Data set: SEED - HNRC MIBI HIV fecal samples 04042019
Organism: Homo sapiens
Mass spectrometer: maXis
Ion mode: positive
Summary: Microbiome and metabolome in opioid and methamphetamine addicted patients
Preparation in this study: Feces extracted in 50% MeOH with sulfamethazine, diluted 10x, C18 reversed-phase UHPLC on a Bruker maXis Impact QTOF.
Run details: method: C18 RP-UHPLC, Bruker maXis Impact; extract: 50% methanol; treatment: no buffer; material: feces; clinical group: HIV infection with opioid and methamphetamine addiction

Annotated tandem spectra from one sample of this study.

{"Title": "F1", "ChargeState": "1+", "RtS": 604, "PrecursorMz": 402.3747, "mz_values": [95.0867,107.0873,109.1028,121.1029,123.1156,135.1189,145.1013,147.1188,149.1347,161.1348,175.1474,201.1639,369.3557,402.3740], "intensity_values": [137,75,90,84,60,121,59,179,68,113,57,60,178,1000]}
Likely formula C27H47NO ([M+H]+, ion C27H48NO+). Confidence 0.81.
Fragment ions: 95.0867: C7H11+; 107.0873: C8H11+; 109.1028: C8H13+; 121.1029: C9H13+; 135.1189: C10H15+; 145.1013: C11H13+; 147.1188: C11H15+; 149.1347: C11H17+; 161.1348: C12H17+; 402.3740: C27H48NO+ (precursor)
Ranked candidates for C27H47NO [M+H]+: CC(C)CCCC(C)C1CCC2C3CC=C4CC(NO)CCC4(C)C3CCC12C 0.28; CNC(C)CCCC(C)C1CCC2C3CC=C4CC(O)CCC4(C)C3CCC12C 0.06; CC(C)CCCC(C)C1CCC2C3CC=C4CC(ON)CCC4(C)C3CCC12C 0.05; CC(C)CCCC(C)C1CCC2C3CC(=NO)C4CCCCC4(C)C3CCC12C 0.04; not listed 0.57

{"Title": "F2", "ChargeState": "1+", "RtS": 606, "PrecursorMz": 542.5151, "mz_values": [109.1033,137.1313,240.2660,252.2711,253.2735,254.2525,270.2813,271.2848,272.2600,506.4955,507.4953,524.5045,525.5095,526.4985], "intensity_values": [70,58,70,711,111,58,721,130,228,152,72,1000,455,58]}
Likely formula C33H67NO4 ([M+H]+, ion C33H68NO4+). Confidence 0.96.
Fragment ions: 109.1033: C8H13+; 252.2711: C17H34N+; 270.2813: C17H36NO+; 272.2600: C16H34NO2+; 506.4955: C33H64NO2+; 524.5045: C33H66NO3+

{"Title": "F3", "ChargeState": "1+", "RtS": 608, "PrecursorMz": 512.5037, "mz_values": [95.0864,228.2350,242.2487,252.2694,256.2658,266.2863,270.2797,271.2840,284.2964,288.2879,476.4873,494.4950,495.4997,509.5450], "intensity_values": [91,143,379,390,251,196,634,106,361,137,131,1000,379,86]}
Likely formula C32H65NO3 ([M+H]+, ion C32H66NO3+). Confidence 0.96.
Fragment ions: 95.0864: C7H11+; 228.2350: C14H30NO+; 242.2487: C15H32NO+; 252.2694: C17H34N+; 256.2658: C16H34NO+; 266.2863: C18H36N+; 270.2797: C17H36NO+; 284.2964: C18H38NO+; 476.4873: C32H62NO+; 494.4950: C32H64NO2+

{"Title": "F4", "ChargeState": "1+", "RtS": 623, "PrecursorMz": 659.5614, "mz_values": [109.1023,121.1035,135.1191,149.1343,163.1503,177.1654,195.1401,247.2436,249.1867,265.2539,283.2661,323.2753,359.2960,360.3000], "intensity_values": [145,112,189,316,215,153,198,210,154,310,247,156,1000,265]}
Likely formula C42H74O5 ([M+H]+, ion C42H75O5+). Confidence 0.91.
Fragment ions: 109.1023: C8H13+; 121.1035: C9H13+; 135.1191: C10H15+; 149.1343: C11H17+; 163.1503: C12H19+; 177.1654: C13H21+; 195.1401: C12H19O2+; 247.2436: C18H31+; 249.1867: C16H25O2+; 265.2539: C18H33O+; 283.2661: C18H35O2+; 323.2753: C24H35+; 359.2960: C24H39O2+

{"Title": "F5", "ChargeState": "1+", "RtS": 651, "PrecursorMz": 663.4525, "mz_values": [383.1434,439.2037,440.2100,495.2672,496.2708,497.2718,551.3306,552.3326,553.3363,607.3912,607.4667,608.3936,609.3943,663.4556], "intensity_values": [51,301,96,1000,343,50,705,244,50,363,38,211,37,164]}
[M+H]+ of Tris(2,4-di-tert-butylphenyl)phosphate (C42H63O4P); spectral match. CC(C)(C)c1ccc(OP(=O)(Oc2ccc(C(C)(C)C)cc2C(C)(C)C)Oc2ccc(C(C)(C)C)cc2C(C)(C)C)c(C(C)(C)C)c1.
Fragment ions: 383.1434: C22H24O4P+; 439.2037: C26H32O4P+; 495.2672: C30H40O4P+; 551.3306: C34H48O4P+; 663.4556: C42H64O4P+ (precursor)

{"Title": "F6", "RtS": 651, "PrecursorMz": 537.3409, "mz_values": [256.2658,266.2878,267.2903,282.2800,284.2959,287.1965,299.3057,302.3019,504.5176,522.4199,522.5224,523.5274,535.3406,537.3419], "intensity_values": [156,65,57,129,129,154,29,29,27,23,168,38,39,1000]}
Not annotated.

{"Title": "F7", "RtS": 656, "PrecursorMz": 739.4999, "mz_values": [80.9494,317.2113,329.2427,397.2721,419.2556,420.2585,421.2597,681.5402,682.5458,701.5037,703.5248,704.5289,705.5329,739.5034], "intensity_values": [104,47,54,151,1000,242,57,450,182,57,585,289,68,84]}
Unknown.

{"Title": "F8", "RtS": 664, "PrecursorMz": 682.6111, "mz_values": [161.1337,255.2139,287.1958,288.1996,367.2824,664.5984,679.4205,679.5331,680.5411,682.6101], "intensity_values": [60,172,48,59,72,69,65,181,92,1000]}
Not annotated.

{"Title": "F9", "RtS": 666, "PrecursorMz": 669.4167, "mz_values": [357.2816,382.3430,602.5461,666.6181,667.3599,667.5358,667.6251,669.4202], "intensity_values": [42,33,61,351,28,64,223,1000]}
Unknown.

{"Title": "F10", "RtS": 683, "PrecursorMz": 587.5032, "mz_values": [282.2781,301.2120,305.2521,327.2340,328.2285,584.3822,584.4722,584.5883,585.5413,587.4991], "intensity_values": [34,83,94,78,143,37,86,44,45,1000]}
Not annotated.

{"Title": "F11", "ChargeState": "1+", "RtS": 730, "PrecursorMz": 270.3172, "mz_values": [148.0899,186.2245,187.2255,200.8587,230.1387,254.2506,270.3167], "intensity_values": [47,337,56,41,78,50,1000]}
Ion formula C18H40N+; adduct and structure open. Class: Organonitrogen compounds. Confidence 0.99.
Fragment ions: 186.2245: C12H28N+; 270.3167: C18H40N+ (precursor)
